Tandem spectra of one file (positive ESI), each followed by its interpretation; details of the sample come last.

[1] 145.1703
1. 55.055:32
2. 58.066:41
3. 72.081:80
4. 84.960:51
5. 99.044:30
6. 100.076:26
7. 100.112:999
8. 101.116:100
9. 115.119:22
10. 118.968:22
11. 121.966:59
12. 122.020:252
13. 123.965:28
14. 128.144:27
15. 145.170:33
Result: Ion C8H21N2+, likely [M+H]+ of C8H20N2; structure open. Likely class: Organonitrogen compounds. Confidence 0.96. Retention time: 4 s.

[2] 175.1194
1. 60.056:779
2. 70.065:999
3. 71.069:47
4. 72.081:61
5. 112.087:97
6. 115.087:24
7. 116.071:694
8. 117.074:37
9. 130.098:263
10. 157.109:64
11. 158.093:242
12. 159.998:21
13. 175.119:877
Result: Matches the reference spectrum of Arginine. Formula C6H14N4O2, ion [M+H]+, structure N=C(N)NCCCC(N)C(=O)O. Retention time: 14 s.

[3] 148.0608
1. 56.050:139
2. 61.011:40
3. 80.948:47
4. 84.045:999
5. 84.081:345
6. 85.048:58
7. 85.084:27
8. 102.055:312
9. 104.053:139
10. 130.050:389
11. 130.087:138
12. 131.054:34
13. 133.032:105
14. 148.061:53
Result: [M+H]+ of C5H9NO4: glutamic acid, NC(CCC(=O)O)C(=O)O. Likely class: Carboxylic acids and derivatives. Confidence 0.99. Retention time: 16 s.
Structure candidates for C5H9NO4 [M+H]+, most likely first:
glutamic acid, NC(CCC(=O)O)C(=O)O 99%
other 1%

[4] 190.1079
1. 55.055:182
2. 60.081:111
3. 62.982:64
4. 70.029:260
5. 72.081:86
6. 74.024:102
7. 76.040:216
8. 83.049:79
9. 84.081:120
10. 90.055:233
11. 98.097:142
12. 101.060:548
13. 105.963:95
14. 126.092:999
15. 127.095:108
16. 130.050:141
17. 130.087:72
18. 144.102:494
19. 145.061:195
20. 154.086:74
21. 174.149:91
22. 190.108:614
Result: Main product ions: 144.102 C7H14NO2+, 126.092 C7H12NO+, 101.060 C5H9O2+. The ion is C8H16NO4+. Likely class: Carboxylic acids and derivatives. Confidence 1.00. Retention time: 17 s.

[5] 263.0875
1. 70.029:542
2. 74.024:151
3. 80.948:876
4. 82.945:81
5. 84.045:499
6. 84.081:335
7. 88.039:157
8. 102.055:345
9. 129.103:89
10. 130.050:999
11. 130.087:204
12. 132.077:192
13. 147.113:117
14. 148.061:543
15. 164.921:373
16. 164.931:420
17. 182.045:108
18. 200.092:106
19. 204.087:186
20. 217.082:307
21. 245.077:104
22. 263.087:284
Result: Ion C9H15N2O7+, likely [M+H]+ of C9H14N2O7; structure open. Confidence 1.00. Retention time: 18 s.
Structure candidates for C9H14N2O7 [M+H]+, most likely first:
beta-Asp-Glu, NC(CC(=O)NC(CCC(=O)O)C(=O)O)C(=O)O 20%
Asp-Glu, NC(CC(=O)O)C(=O)NC(CCC(=O)O)C(=O)O 11%
Glutamylaspartate, NC(CCC(=O)NC(CC(=O)O)C(=O)O)C(=O)O 4%
other 65%

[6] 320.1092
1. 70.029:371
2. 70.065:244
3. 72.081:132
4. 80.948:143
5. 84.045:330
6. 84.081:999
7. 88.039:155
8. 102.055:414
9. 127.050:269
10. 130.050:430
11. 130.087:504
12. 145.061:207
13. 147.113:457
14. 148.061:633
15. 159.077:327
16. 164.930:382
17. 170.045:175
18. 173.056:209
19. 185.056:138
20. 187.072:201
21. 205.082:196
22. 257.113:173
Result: Ion C11H18N3O8+, likely [M+H]+ of C11H17N3O8; structure open. Confidence 0.97. Retention time: 18 s.
Structure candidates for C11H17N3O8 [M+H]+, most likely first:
Asp-Gly-Glu, NC(CC(=O)O)C(=O)NCC(=O)NC(CCC(=O)O)C(=O)O 26%
other 74%

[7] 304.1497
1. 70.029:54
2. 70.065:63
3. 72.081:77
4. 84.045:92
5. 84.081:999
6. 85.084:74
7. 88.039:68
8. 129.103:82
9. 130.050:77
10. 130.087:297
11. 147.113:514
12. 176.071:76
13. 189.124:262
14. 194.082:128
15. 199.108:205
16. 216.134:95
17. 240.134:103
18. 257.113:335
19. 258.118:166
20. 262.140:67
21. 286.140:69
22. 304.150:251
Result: Ion C12H22N3O6+, likely [M+H]+ of C12H21N3O6; structure open. Likely class: Carboxylic acids and derivatives. Confidence 0.98. Retention time: 19 s.

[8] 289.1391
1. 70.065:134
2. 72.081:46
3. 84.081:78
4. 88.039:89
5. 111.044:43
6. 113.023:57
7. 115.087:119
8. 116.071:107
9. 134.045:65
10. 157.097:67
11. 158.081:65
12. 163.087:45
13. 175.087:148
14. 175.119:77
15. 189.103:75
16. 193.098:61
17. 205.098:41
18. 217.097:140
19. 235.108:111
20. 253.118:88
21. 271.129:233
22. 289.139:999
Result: Fragments: 271.129 C12H19N2O5+, 217.097 C12H13N2O2+, 175.087 C10H11N2O+, 70.065 C4H8N+. Best formula C12H20N2O6 as [M+H]+; not identified further. Retention time: 19 s.

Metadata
Sample origin: Mus musculus
Acquired on: Q Exactive
Treatment: mono-colonized with Clostridium sporogenes
Material: feces
Data set: Mono-Colonized GF Reporter Mice
Tags: Germ-free, Mouse
